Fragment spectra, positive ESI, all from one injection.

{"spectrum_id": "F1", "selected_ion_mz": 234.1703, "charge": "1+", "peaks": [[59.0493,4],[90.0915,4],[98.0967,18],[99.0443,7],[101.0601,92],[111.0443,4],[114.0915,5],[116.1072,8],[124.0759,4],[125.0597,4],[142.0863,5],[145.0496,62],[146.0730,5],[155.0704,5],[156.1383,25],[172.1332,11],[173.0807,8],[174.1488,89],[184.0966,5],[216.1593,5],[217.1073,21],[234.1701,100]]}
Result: Composition C11H24NO4+; not identified further. RT = 2.2 min.
Assigned peaks: 98.0967: C6H12N+; 99.0443: C5H7O2+; 101.0601: C5H9O2+; 111.0443: C6H7O2+; 114.0915: C6H12NO+; 116.1072: C6H14NO+; 125.0597: C7H9O2+; 156.1383: C9H18NO+ loss of C2H6O3; 172.1332: C9H18NO2+ loss of C2H6O2; 174.1488: C9H20NO2+ loss of C2H4O2; 216.1593: C11H22NO3+ loss of H2O; 234.1701: C11H24NO4+ (precursor)

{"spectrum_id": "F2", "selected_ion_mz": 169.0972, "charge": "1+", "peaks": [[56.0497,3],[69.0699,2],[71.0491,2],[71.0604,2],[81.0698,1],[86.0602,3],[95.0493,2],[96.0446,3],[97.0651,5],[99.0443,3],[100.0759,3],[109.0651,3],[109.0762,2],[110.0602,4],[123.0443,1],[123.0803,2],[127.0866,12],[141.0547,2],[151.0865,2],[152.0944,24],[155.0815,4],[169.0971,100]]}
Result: Ion C8H13N2O2+, likely [M+H]+ of C8H12N2O2; structure open. RT = 2.3 min.
Ranked candidates for C8H12N2O2 [M+H]+: 18% 2,3,5,6-tetramethyl-4-oxidopyrazin-1-ium 1-oxide, Cc1c(C)[n+](=O)c(C)c(C)n1[O-]; 3% 6-ethyl-4-methoxy-2-methyl-1-oxidopyrimidin-1-ium, CCc1cc(OC)nc(C)[n+]1[O-]; 79% other
Assigned peaks: 56.0497: C3H6N+; 69.0699: C5H9+; 71.0491: C4H7O+ loss of C4H6N2O; 71.0604: C3H7N2+ loss of C5H6O2; 81.0698: C6H9+ loss of C2H4N2O2; 86.0602: C4H8NO+ loss of C4H5NO; 95.0493: C6H7O+ loss of C2H6N2O; 96.0446: C5H6NO+ loss of C3H7NO; 97.0651: C6H9O+ loss of C2H4N2O; 99.0443: C5H7O2+ loss of C3H6N2; 100.0759: C5H10NO+ loss of C3H3NO; 109.0651: C7H9O+ loss of CH4N2O; 109.0762: C6H9N2+ loss of C2H4O2; 110.0602: C6H8NO+ loss of C2H5NO; 123.0443: C7H7O2+ loss of CH6N2; 127.0866: C6H11N2O+ loss of C2H2O; 151.0865: C8H11N2O+ loss of H2O; 152.0944: C8H12N2O+•; 155.0815: C7H11N2O2+ loss of CH2; 169.0971: C8H13N2O2+ (precursor)

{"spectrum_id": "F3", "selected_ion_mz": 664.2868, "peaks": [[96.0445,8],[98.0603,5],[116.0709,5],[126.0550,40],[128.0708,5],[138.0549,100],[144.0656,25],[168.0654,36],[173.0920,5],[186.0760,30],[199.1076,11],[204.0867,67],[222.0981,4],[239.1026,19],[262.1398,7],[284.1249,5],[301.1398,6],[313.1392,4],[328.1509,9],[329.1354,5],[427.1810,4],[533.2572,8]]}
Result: Unassigned. RT = 2.4 min

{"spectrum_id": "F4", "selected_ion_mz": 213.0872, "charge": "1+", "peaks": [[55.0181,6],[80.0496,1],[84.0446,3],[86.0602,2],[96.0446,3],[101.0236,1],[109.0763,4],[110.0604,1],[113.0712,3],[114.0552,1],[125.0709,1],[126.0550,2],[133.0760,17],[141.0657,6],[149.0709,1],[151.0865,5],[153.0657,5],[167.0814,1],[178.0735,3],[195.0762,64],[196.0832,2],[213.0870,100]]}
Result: Composition C9H13N2O4+; not identified further. RT = 2.4 min.
Assigned peaks: 55.0181: C3H3O+; 84.0446: C4H6NO+; 96.0446: C5H6NO+; 109.0763: C6H9N2+; 113.0712: C5H9N2O+; 133.0760: C8H9N2+ loss of CH4O4; 141.0657: C6H9N2O2+ loss of C3H4O2; 151.0865: C8H11N2O+ loss of CH2O3; 153.0657: C7H9N2O2+ loss of C2H4O2; 195.0762: C9H11N2O3+ loss of H2O; 213.0870: C9H13N2O4+ (precursor)

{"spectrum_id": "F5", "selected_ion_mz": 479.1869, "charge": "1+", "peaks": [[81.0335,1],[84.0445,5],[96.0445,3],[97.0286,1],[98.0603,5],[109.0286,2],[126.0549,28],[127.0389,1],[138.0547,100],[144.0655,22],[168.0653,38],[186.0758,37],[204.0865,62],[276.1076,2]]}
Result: Composition C19H31N2O12+; not identified further. Likely class: Organooxygen compounds. RT = 2.4 min.
Assigned peaks: 84.0445: C4H6NO+; 98.0603: C5H8NO+; 126.0549: C6H8NO2+; 138.0547: C7H8NO2+; 144.0655: C6H10NO3+; 168.0653: C8H10NO3+; 186.0758: C8H12NO4+; 204.0865: C8H14NO5+

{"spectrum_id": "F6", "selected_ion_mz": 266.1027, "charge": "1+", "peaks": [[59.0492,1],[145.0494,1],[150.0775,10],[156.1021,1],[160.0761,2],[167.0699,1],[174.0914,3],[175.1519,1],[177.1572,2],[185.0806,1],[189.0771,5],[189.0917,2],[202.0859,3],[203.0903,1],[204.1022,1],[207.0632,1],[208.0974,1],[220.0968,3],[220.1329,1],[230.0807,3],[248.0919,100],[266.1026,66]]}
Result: Composition C13H16NO5+; not identified further. RT = 2.4 min.
Ranked candidates for C13H15NO5 [M+H]+: 33% CC12C=CC3(O1)C(C(=O)N1CCCOC13)C2C(=O)O; 7% Pyranterrone F, CCCC=Cc1oc2c(c(=O)c1O)C(=O)NC2CO; 60% other
Assigned peaks: 189.0771: C8H13O5+ loss of C5H3N; 248.0919: C13H14NO4+ loss of H2O; 266.1026: C13H16NO5+ (precursor)

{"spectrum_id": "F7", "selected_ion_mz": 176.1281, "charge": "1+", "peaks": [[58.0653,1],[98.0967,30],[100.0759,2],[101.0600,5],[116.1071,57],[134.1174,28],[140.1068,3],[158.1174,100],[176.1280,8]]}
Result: Ion C8H18NO3+, likely [M+H]+ of C8H17NO3; structure open. RT = 2.4 min.
Ranked candidates for C8H17NO3 [M+H]+: 12% N,N-bis(2-hydroxypropyl)acetamide, CC(=O)N(CC(C)O)CC(C)O; 88% other
Assigned peaks: 98.0967: C6H12N+ loss of C2H6O3; 101.0600: C5H9O2+ loss of C3H9NO; 116.1071: C6H14NO+ loss of C2H4O2; 134.1174: C6H16NO2+ loss of C2H2O; 158.1174: C8H16NO2+ loss of H2O; 176.1280: C8H18NO3+ (precursor)

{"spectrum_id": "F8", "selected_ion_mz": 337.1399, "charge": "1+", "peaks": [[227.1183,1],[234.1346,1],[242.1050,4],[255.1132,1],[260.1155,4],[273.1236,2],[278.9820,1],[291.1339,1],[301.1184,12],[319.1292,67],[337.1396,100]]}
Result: Ion C16H21N2O6+, likely [M+H]+ of C16H20N2O6; structure open. RT = 2.4 min.
Assigned peaks: 301.1184: C16H17N2O4+ loss of 2 H2O; 319.1292: C16H19N2O5+ loss of H2O; 337.1396: C16H21N2O6+ (precursor)

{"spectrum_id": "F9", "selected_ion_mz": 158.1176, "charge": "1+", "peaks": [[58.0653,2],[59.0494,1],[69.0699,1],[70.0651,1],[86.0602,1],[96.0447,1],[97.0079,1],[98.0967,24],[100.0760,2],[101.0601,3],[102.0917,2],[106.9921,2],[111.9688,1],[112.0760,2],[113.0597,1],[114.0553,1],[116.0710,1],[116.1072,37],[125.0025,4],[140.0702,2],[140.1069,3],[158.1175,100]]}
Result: Composition C8H16NO2+; not identified further. RT = 2.5 min.
Ranked candidates for C8H15NO2 [M+H]+: 27% 1-[(2S,6R)-2,6-dimethylmorpholin-4-yl]ethanone, CC(=O)N1CC(C)OC(C)C1; 73% other
Assigned peaks: 58.0653: C3H8N+; 98.0967: C6H12N+ loss of C2H4O2; 100.0760: C5H10NO+ loss of C3H6O; 101.0601: C5H9O2+ loss of C3H7N; 102.0917: C5H12NO+ loss of C3H4O; 112.0760: C6H10NO+ loss of C2H6O; 116.1072: C6H14NO+ loss of C2H2O; 140.1069: C8H14NO+ loss of H2O; 158.1175: C8H16NO2+ (precursor)

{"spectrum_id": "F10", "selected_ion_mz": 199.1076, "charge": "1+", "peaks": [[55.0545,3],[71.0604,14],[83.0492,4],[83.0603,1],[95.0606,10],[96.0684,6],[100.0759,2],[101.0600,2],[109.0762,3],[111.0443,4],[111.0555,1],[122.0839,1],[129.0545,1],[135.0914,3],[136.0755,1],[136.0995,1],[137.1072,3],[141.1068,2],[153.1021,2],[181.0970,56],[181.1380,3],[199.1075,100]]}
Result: Best ion formula, uncertain: C9H15N2O3+. RT = 2.5 min.
Assigned peaks: 55.0545: C4H7+; 71.0604: C3H7N2+; 83.0492: C5H7O+; 95.0606: C5H7N2+; 100.0759: C5H10NO+ loss of C4H5NO2; 109.0762: C6H9N2+ loss of C3H6O3; 111.0443: C6H7O2+ loss of C3H8N2O; 135.0914: C8H11N2+ loss of CH2O2 + H2O; 137.1072: C8H13N2+ loss of CH2O3; 181.0970: C9H13N2O2+ loss of H2O; 199.1075: C9H15N2O3+ (precursor)

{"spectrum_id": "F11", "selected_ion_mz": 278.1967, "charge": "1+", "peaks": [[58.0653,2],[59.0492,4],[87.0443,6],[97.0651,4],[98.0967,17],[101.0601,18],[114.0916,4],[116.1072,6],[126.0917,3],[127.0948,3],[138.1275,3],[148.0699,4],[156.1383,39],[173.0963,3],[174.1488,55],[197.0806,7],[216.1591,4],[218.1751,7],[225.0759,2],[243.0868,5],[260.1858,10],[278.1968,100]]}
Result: Best ion formula, uncertain: C13H28NO5+. RT = 2.5 min.
Assigned peaks: 59.0492: C3H7O+; 87.0443: C4H7O2+; 97.0651: C6H9O+; 98.0967: C6H12N+; 101.0601: C5H9O2+; 114.0916: C6H12NO+; 116.1072: C6H14NO+; 126.0917: C7H12NO+; 138.1275: C9H16N+; 156.1383: C9H18NO+; 174.1488: C9H20NO2+; 216.1591: C11H22NO3+ loss of C2H6O2; 218.1751: C11H24NO3+ loss of C2H4O2; 260.1858: C13H26NO4+ loss of H2O; 278.1968: C13H28NO5+ (precursor)

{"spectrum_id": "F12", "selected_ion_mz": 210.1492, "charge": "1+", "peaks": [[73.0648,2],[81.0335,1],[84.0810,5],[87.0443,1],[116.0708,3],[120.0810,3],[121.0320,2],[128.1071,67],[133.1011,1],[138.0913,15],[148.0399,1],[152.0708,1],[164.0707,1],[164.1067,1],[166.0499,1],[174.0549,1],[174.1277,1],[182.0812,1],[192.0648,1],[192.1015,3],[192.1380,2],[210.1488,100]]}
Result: Ion C12H20NO2+, likely [M+H]+ of C12H19NO2; structure open. RT = 2.6 min.
Assigned peaks: 84.0810: C5H10N+; 116.0708: C5H10NO2+ loss of C7H10; 128.1071: C7H14NO+ loss of C5H6O; 138.0913: C8H12NO+ loss of C4H8O; 210.1488: C12H20NO2+ (precursor)

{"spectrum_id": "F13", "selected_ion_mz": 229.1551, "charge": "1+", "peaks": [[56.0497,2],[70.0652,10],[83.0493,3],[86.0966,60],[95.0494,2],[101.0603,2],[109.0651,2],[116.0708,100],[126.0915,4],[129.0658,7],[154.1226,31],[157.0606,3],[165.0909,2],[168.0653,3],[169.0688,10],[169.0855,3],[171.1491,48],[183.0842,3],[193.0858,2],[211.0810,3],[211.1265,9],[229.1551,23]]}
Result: Ion C11H21N2O3+, likely [M+H]+ of C11H20N2O3; structure open. Likely class: Carboxylic acids and derivatives. RT = 2.7 min.
Ranked candidates for C11H20N2O3 [M+H]+: 7% H-Ile-Pro-OH, CCC(C)C(N)C(=O)N1CCCC1C(=O)O; 3% Leucylproline, CC(C)CC(N)C(=O)N1CCCC1C(=O)O; 90% other
Assigned peaks: 70.0652: C4H8N+; 86.0966: C5H12N+; 116.0708: C5H10NO2+; 129.0658: C5H9N2O2+; 154.1226: C9H16NO+ loss of C2H5NO2; 171.1491: C9H19N2O+ loss of C2H2O2; 229.1551: C11H21N2O3+ (precursor)

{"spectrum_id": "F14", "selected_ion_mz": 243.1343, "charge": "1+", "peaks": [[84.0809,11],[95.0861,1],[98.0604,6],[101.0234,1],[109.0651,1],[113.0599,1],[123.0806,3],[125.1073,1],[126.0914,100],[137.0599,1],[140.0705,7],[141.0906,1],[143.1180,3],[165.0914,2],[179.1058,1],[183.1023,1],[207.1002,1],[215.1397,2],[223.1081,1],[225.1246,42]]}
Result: Ion C11H19N2O4+, likely [M+H]+ of C11H18N2O4; structure open. RT = 2.7 min.
Ranked candidates for C11H18N2O4 [M+H]+: 21% 4-oxo-4-[3-(2-oxopyrrolidin-1-yl)propylamino]butanoic acid, O=C(O)CCC(=O)NCCCN1CCCC1=O (in silico); 79% other
Assigned peaks: 84.0809: C5H10N+; 98.0604: C5H8NO+; 126.0914: C7H12NO+; 140.0705: C7H10NO2+; 225.1246: C11H17N2O3+ loss of H2O

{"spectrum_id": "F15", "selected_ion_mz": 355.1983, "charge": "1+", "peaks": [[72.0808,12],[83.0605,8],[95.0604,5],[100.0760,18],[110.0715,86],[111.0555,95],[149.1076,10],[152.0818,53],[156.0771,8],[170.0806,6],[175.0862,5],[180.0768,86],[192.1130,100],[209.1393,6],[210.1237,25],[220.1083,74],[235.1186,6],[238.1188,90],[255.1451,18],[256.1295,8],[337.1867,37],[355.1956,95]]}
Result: Ion C16H27N4O5+, likely [M+H]+ of C16H26N4O5; structure open. Likely class: Carboxylic acids and derivatives. RT = 2.8 min.
Ranked candidates for C16H26N4O5 [M+H]+: 16% CCC(O)CC(=O)NC(Cc1cnc[nH]1)C(=O)NC(C(=O)O)C(C)C (in silico); 84% other
Assigned peaks: 72.0808: C4H10N+; 83.0605: C4H7N2+; 95.0604: C5H7N2+; 100.0760: C5H10NO+; 110.0715: C5H8N3+; 111.0555: C5H7N2O+; 149.1076: C9H13N2+; 152.0818: C7H10N3O+; 156.0771: C6H10N3O2+; 170.0806: C8H12NO3+; 175.0862: C10H11N2O+; 180.0768: C8H10N3O2+; 192.1130: C10H14N3O+; 209.1393: C10H17N4O+; 210.1237: C10H16N3O2+; 220.1083: C11H14N3O2+; 235.1186: C11H15N4O2+; 238.1188: C11H16N3O3+; 255.1451: C11H19N4O3+; 256.1295: C11H18N3O4+ loss of C5H9NO; 337.1867: C16H25N4O4+ loss of H2O; 355.1956: C16H27N4O5+ (precursor)

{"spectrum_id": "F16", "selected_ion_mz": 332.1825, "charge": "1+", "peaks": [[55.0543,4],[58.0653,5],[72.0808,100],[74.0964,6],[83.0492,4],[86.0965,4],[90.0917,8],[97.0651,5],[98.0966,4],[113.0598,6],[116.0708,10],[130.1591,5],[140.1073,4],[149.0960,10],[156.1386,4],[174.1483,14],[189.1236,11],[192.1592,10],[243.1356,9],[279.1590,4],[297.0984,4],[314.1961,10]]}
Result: Ion C14H26N3O6+, likely [M+H]+ of C14H25N3O6; structure open. RT = 2.9 min.
Assigned peaks: 58.0653: C3H8N+; 72.0808: C4H10N+; 74.0964: C4H12N+; 86.0965: C5H12N+; 90.0917: C4H12NO+; 97.0651: C6H9O+; 113.0598: C6H9O2+; 116.0708: C5H10NO2+; 130.1591: C8H20N+; 140.1073: C8H14NO+; 149.0960: C10H13O+; 174.1483: C9H20NO2+; 189.1236: C8H17N2O3+; 192.1592: C9H22NO3+; 243.1356: C11H19N2O4+ loss of C3H7NO2

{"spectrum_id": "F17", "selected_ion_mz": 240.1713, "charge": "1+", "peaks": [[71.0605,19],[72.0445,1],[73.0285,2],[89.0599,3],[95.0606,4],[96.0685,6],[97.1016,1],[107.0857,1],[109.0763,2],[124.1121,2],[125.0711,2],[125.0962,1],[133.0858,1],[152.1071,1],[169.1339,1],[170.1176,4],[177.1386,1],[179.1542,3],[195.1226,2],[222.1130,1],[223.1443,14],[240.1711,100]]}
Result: Composition C12H22N3O2+; not identified further. RT = 2.9 min.
Assigned peaks: 71.0605: C3H7N2+; 72.0445: C3H6NO+; 73.0285: C3H5O2+; 95.0606: C5H7N2+; 97.1016: C7H13+; 107.0857: C8H11+; 109.0763: C6H9N2+; 124.1121: C8H14N+; 125.0711: C6H9N2O+; 125.0962: C8H13O+; 152.1071: C9H14NO+ loss of C3H8N2O; 169.1339: C9H17N2O+ loss of C3H5NO; 170.1176: C9H16NO2+ loss of C3H6N2; 177.1386: C11H17N2+ loss of CH5NO2; 179.1542: C11H19N2+ loss of CH3NO2; 223.1443: C12H19N2O2+ loss of NH3; 240.1711: C12H22N3O2+ (precursor)

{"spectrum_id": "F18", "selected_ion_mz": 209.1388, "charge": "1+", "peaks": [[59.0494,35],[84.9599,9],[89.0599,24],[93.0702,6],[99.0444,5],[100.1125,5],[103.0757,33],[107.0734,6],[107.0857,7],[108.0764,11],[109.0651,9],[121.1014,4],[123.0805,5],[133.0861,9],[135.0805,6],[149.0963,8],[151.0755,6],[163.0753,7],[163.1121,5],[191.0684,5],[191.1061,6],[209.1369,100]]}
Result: Ion C9H21O5+, likely [M+H]+ of C9H20O5; structure open. Likely class: Organooxygen compounds. RT = 3.0 min.
Ranked candidates for C9H20O5 [M+H]+: 49% COCCOCCOCCOCCO; 4% 1-[2-[2-(2-methoxyethoxy)ethoxy]ethoxy]ethanol, COCCOCCOCCOC(C)O; 47% other
Assigned peaks: 59.0494: C3H7O+; 89.0599: C4H9O2+; 93.0702: C7H9+; 99.0444: C5H7O2+; 103.0757: C5H11O2+; 107.0857: C8H11+; 109.0651: C7H9O+; 123.0805: C8H11O+ loss of CH10O4; 133.0861: C6H13O3+ loss of C3H8O2; 209.1369: C9H21O5+ (precursor)

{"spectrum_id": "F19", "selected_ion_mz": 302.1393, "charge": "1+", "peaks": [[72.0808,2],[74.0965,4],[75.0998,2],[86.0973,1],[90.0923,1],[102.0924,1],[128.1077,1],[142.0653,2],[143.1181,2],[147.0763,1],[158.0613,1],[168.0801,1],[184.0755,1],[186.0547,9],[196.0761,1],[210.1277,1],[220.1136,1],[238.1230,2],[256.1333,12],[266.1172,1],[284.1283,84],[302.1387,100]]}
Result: Ion C17H20NO4+, likely [M+H]+ of C17H19NO4; structure open. RT = 3.0 min.
Assigned peaks: 74.0965: C4H12N+; 186.0547: C11H8NO2+; 256.1333: C16H18NO2+ loss of CH2O2; 284.1283: C17H18NO3+ loss of H2O; 302.1387: C17H20NO4+ (precursor)

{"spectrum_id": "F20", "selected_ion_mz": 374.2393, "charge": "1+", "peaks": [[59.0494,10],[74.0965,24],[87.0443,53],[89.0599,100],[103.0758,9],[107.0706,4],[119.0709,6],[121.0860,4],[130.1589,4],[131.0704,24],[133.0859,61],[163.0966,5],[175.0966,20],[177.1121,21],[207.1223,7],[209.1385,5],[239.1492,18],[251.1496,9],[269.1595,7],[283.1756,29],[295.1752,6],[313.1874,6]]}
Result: Composition C15H36NO9+; not identified further. Likely class: Organooxygen compounds. RT = 3.1 min.
Assigned peaks: 59.0494: C3H7O+; 87.0443: C4H7O2+; 89.0599: C4H9O2+; 103.0758: C5H11O2+; 107.0706: C4H11O3+; 119.0709: C5H11O3+; 121.0860: C5H13O3+; 131.0704: C6H11O3+; 133.0859: C6H13O3+; 163.0966: C7H15O4+; 175.0966: C8H15O4+; 177.1121: C8H17O4+; 209.1385: C9H21O5+; 239.1492: C10H23O6+; 269.1595: C11H25O7+; 283.1756: C12H27O7+ loss of C3H9NO2; 295.1752: C13H27O7+ loss of C2H9NO2; 313.1874: C13H29O8+ loss of C2H7NO

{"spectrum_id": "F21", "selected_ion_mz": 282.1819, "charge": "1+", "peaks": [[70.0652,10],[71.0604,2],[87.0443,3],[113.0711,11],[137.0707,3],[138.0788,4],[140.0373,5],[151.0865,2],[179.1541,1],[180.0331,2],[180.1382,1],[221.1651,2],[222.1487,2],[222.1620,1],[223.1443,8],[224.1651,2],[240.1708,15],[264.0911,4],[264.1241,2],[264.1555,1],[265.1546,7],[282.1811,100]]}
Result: Best formula C14H23N3O3 as [M+H]+; not identified further. RT = 3.2 min.
Assigned peaks: 70.0652: C4H8N+; 71.0604: C3H7N2+; 87.0443: C4H7O2+; 113.0711: C5H9N2O+; 137.0707: C7H9N2O+; 138.0788: C7H10N2O+•; 151.0865: C8H11N2O+; 179.1541: C11H19N2+; 180.1382: C11H18NO+; 221.1651: C13H21N2O+ loss of CH3NO2; 222.1487: C13H20NO2+ loss of CH4N2O; 223.1443: C12H19N2O2+ loss of C2H5NO; 224.1651: C13H22NO2+ loss of CH2N2O; 240.1708: C12H22N3O2+ loss of C2H2O; 265.1546: C14H21N2O3+ loss of NH3; 282.1811: C14H24N3O3+ (precursor)

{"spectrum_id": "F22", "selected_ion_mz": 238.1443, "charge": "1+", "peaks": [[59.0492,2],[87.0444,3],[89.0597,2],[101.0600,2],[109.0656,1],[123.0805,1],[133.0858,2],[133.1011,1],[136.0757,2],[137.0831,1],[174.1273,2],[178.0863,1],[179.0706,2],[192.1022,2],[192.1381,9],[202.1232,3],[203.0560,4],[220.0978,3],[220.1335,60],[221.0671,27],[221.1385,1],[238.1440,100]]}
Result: Ion C13H20NO3+, likely [M+H]+ of C13H19NO3; structure open. RT = 3.2 min.
Assigned peaks: 87.0444: C4H7O2+; 192.1381: C12H18NO+ loss of CH2O2; 202.1232: C13H16NO+ loss of 2 H2O; 220.1335: C13H18NO2+ loss of H2O; 238.1440: C13H20NO3+ (precursor)

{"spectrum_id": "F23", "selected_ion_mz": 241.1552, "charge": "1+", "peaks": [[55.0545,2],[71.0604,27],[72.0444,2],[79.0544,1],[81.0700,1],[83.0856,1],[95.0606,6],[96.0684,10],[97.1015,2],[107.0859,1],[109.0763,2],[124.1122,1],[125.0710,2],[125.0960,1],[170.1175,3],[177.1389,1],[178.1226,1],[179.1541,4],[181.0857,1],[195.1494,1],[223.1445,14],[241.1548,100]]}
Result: Composition C12H21N2O3+; not identified further. RT = 3.3 min.
Assigned peaks: 55.0545: C4H7+; 71.0604: C3H7N2+; 72.0444: C3H6NO+; 83.0856: C6H11+; 95.0606: C5H7N2+; 97.1015: C7H13+; 107.0859: C8H11+; 109.0763: C6H9N2+; 124.1122: C8H14N+; 125.0710: C6H9N2O+; 170.1175: C9H16NO2+ loss of C3H5NO; 177.1389: C11H17N2+ loss of CH2O2 + H2O; 179.1541: C11H19N2+ loss of CH2O3; 223.1445: C12H19N2O2+ loss of H2O; 241.1548: C12H21N2O3+ (precursor)

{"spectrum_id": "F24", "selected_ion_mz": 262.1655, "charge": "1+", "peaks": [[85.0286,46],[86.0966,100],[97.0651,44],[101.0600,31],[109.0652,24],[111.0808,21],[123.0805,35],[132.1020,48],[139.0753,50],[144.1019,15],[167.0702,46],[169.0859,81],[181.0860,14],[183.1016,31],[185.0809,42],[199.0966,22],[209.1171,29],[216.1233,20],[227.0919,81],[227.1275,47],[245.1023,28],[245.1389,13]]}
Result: CAR 5:0;O, C12H23NO5, [M+H]+; acylcarnitine by its class-specific fragments. RT = 3.4 min.
Assigned peaks: 85.0286: C4H5O2+; 86.0966: C5H12N+; 97.0651: C6H9O+; 101.0600: C5H9O2+; 109.0652: C7H9O+; 111.0808: C7H11O+; 123.0805: C8H11O+; 132.1020: C6H14NO2+; 139.0753: C8H11O2+; 144.1019: C7H14NO2+; 167.0702: C9H11O3+ loss of C3H13NO2; 169.0859: C9H13O3+ loss of C3H11NO2; 181.0860: C10H13O3+ loss of C2H11NO2; 183.1016: C10H15O3+ loss of C2H9NO2; 185.0809: C9H13O4+ loss of C3H11NO; 199.0966: C10H15O4+ loss of C2H9NO; 209.1171: C12H17O3+ loss of 2 H2O + NH3; 216.1233: C10H18NO4+ loss of C2H6O; 227.1275: C12H19O4+ loss of H2O + NH3; 245.1389: C12H21O5+ loss of NH3

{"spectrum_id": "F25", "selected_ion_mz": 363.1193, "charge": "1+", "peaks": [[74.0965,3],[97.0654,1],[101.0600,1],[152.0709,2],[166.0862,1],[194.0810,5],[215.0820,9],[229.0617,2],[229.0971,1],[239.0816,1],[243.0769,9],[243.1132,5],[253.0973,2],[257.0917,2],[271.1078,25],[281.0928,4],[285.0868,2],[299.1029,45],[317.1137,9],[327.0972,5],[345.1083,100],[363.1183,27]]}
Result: Ion C17H19N2O7+, likely [M+H]+ of C17H18N2O7; structure open. RT = 3.6 min.
Assigned peaks: 194.0810: C10H12NO3+; 215.0820: C12H11N2O2+; 243.0769: C13H11N2O3+; 243.1132: C14H15N2O2+; 271.1078: C15H15N2O3+ loss of C2H4O4; 299.1029: C16H15N2O4+ loss of CH2O2 + H2O; 317.1137: C16H17N2O5+ loss of CH2O2; 327.0972: C17H15N2O5+ loss of 2 H2O; 345.1083: C17H17N2O6+ loss of H2O; 363.1183: C17H19N2O7+ (precursor)

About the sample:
Organism listed for the study: Cyanobacteria
MS platform: Q Exactive
Preparation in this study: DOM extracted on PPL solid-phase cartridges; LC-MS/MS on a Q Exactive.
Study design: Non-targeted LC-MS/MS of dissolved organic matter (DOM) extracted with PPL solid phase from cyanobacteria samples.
Extract: PPL solid phase extraction
Material: dissolved organic matter PPL extract
Study: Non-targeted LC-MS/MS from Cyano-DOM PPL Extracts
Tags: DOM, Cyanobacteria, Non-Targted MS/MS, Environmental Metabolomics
